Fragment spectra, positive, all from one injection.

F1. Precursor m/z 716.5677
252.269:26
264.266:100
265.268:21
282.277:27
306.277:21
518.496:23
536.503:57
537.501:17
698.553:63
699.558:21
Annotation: Tentative: HexCer 34:1;O3 (C40H77NO9, [M+H]+). Compound class: hexosylceramide. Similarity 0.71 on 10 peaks. It comes off at 741 s.
Fragment ions: 252.269 C17H34N+; 264.266 C18H34N+; 282.277 C18H36NO+; 536.503 C34H66NO3+

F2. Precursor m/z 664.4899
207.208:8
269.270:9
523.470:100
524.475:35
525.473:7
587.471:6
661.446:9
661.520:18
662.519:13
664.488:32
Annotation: phosphatidylethanolamine; PE 30:0; C35H70NO8P; [M+H]+. It comes off at 757 s.
Fragment ions: 207.208 C15H27+; 523.470 C33H63O4+; 664.488 precursor

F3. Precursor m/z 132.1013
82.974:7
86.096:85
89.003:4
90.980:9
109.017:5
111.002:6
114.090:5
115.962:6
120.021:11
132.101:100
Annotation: Ion C6H14NO2+, likely [M+H]+ of C6H13NO2; structure open. Class: Carboxylic acids and derivatives. It comes off at 759 s.
Fragment ions: 86.096 C5H12N+ loss of CH2O2; 114.090 C6H12NO+ loss of H2O; 132.101 precursor
Chance of each structure for C6H13NO2 [M+H]+: 49% Leucine, CC(C)CC(N)C(=O)O; 7% Isoleucine, CCC(C)C(N)C(=O)O; 44% none of these

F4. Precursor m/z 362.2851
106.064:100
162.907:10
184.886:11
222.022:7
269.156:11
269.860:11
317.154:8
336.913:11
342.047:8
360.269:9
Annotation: Unknown. It comes off at 762 s.

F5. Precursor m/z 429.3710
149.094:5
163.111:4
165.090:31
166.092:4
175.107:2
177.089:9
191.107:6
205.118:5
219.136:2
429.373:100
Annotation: Ion formula C29H49O2+; adduct and structure open. Class: Prenol lipids. It comes off at 764 s.
Fragment ions: 149.094 C10H13O+; 163.111 C11H15O+; 165.090 C10H13O2+; 177.089 C11H13O2+; 191.107 C12H15O2+; 219.136 C14H19O2+; 429.373 precursor
Chance of each structure: 12% Cc1c(C)c2c(c(C)c1O)C=CC(C)(CCCC(C)CCCC(C)CCCC(C)C)O2 as [M+H]+; 9% Tocopherylquinone, CC1=C(C)C(=O)C(CCC(C)(O)CCCC(C)CCCC(C)CCCC(C)C)=C(C)C1=O as [M+H-H2O]+; 4% Cc1c(C)c2c(c(C)c1O)CCC(C)(CCCC(C)CCCC(C)CCCC(C)(C)O)O2 as [M+H-H2O]+; 3% 13-hydroxy-alpha-tocopherol, Cc1c(C)c2c(c(C)c1O)CCC(C)(CCCC(C)CCCC(C)CCCC(C)CO)O2 as [M+H-H2O]+; 72% none of these

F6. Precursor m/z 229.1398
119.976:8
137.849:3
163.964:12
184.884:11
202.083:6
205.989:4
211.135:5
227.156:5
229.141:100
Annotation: No annotation. It comes off at 768 s.

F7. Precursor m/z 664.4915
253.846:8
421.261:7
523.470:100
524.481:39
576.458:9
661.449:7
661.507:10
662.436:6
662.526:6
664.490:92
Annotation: Fragments are those of a phosphatidylethanolamine. Mass fits PE 30:0, C35H70NO8P, as [M+H]+. It comes off at 775 s.
Fragment ions: 523.470 C33H63O4+; 664.490 precursor

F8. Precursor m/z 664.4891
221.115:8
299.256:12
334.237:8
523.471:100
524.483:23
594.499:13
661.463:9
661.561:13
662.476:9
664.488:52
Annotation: PE 30:0, C35H70NO8P, [M+H]+; phosphatidylethanolamine by its class-specific fragments. It comes off at 776 s.
Fragment ions: 221.115 C13H17O3+; 299.256 C18H35O3+; 334.237 C20H32NO3+; 523.471 C33H63O4+; 664.488 precursor

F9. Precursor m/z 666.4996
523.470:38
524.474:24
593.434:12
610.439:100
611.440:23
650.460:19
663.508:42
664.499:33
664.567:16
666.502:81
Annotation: No annotation. It comes off at 793 s.

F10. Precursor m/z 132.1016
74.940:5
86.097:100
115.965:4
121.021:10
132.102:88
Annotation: Ion C6H14NO2+, likely [M+H]+ of C6H13NO2; structure open. Class: Carboxylic acids and derivatives. It comes off at 793 s.
Fragment ions: 86.097 C5H12N+ loss of CH2O2; 132.102 precursor
Chance of each structure for C6H13NO2 [M+H]+: 30% Isoleucine, CCC(C)C(N)C(=O)O; 4% Leucine, CC(C)CC(N)C(=O)O; 66% none of these

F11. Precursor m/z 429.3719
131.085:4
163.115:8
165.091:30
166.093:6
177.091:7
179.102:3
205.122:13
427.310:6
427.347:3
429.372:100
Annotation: Ion formula C29H49O2+; adduct and structure open. It comes off at 795 s.
Fragment ions: 131.085 C10H11+; 165.091 C10H13O2+; 177.091 C11H13O2+; 205.122 C13H17O2+; 429.372 precursor

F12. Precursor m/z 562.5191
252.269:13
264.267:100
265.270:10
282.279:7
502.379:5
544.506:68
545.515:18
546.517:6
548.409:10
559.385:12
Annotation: [M+H]+ of Cer 18:1;O2/18:2, C36H67NO3 (rule-based lipid annotation). It comes off at 797 s.
Fragment ions: 252.269 C17H34N+; 264.267 C18H34N+; 282.279 C18H36NO+; 544.506 C36H66NO2+ loss of H2O

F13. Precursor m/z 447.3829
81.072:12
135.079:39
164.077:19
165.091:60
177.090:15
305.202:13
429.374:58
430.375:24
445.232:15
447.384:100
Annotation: Tentative composition C29H51O3+. It comes off at 798 s.
Fragment ions: 135.079 C9H11O+; 165.091 C10H13O2+; 177.090 C11H13O2+; 429.374 C29H49O2+ loss of H2O; 447.384 precursor

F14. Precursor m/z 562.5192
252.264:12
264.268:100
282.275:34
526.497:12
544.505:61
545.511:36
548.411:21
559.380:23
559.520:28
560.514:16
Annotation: Level 3: Cer 18:1;O2/18:2 | C36H67NO3 | [M+H]+. Double-bond positions are not determined. It comes off at 800 s.
Fragment ions: 264.268 C18H34N+; 282.275 C18H36NO+; 526.497 C36H64NO+ loss of 2 H2O; 544.505 C36H66NO2+ loss of H2O

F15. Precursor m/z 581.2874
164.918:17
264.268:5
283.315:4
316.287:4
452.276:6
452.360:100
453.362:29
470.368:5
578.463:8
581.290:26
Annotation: No annotation. It comes off at 813 s.

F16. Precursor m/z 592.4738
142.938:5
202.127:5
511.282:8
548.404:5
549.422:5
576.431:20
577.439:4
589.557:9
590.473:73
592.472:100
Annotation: No annotation. It comes off at 821 s.

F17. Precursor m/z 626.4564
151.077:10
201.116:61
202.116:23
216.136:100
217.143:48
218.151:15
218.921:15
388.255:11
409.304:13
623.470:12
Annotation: Not annotated. It comes off at 825 s.

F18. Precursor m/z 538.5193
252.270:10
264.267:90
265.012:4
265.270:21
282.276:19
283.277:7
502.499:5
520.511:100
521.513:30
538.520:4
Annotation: Level 3: Cer 18:1;O2/16:0 | C34H67NO3 | [M+H]+. It comes off at 829 s.
Fragment ions: 252.270 C17H34N+; 264.267 C18H34N+; 282.276 C18H36NO+; 502.499 C34H64NO+ loss of 2 H2O; 520.511 C34H66NO2+ loss of H2O; 538.520 precursor

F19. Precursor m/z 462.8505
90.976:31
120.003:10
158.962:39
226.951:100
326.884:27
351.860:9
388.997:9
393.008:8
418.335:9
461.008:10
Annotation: No annotation. It comes off at 867 s.

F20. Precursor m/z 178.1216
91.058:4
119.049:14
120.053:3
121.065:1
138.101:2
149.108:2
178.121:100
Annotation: Ion formula C11H16NO+; adduct and structure open. It comes off at 879 s.
Fragment ions: 119.049 C8H7O+ loss of C3H9N; 121.065 C8H9O+ loss of C3H7N; 178.121 precursor

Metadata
Species: Mus musculus
MS platform: maXis
Preparation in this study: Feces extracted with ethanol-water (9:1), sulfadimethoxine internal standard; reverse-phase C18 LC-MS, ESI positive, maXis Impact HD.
Strain: C57Bl/6
Method: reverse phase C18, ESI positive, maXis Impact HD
Time: 6 months
Antibiotics: none
Material: feces
Extract: ethanol-water (9:1)
Treatment: normal chow diet
Data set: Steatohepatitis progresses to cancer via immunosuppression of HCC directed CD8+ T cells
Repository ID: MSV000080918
